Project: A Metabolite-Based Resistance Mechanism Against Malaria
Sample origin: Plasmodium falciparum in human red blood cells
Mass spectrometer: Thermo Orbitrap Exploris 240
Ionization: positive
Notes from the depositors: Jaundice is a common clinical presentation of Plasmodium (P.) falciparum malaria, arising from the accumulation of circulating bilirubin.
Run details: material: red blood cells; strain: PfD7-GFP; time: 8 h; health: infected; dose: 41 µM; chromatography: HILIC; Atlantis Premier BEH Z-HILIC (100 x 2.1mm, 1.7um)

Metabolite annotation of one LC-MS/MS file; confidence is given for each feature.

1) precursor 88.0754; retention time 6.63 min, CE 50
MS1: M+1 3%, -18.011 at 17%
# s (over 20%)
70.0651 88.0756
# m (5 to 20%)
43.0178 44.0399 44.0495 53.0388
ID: Ion formula C4H10NO+; adduct and structure open.

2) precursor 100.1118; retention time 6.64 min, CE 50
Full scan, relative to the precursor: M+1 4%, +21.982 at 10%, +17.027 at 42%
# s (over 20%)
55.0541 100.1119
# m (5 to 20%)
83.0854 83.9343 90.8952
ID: Ion formula C6H14N+; adduct and structure open.

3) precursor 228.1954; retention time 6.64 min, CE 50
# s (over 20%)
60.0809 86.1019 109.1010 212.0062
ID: Ion formula C13H26NO2+; adduct and structure open.
Structure candidates for C13H22O2 [M+NH4]+, most likely first: Octahydro-2,5,5,8a-tetramethyl-7H-1-benzopyran-7-one, CC1CCC2C(C)(C)CC(=O)CC2(C)O1 (0.10); not listed (0.90)

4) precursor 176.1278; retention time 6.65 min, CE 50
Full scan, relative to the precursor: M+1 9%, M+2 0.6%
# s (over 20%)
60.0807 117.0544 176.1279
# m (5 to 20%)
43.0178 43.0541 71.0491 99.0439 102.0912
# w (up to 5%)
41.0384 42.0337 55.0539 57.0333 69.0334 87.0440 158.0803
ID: Level 3: related to the [M+H]+ ion of Carnitine, C[N+](C)(C)CC(O)CC(=O)[O-], with +CH2 (+14.0157 Da). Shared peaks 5, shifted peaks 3. Formula C8H17NO3, [M+H]+. Most simply one more CH2 (methylated form or homolog), position undetermined.

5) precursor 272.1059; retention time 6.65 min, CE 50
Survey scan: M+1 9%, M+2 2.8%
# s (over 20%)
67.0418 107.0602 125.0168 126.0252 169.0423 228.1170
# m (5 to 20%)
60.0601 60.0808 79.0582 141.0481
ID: Ion formula C11H18N3O3S+; adduct and structure open. Class: Carboxylic acids and derivatives.

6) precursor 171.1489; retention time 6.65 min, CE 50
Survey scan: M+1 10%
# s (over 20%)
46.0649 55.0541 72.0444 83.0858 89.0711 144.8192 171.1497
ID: Best structure, with high confidence: 3-Cyclohexyl-1,1-dimethylurea, CN(C)C(=O)NC1CCCCC1 (C9H18N2O, [M+H]+). Class: Organic carbonic acids and derivatives.
Structure candidates for C9H18N2O [M+H]+, most likely first: 3-Cyclohexyl-1,1-dimethylurea, CN(C)C(=O)NC1CCCCC1 (0.92); not listed (0.08)

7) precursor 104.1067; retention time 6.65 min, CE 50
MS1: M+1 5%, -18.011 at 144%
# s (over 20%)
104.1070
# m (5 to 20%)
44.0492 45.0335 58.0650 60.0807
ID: Ion formula C5H14NO+; adduct and structure open. Class: Organonitrogen compounds.

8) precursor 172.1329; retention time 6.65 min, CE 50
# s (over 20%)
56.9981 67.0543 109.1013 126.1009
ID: Ion formula C9H18NO2+; adduct and structure open.
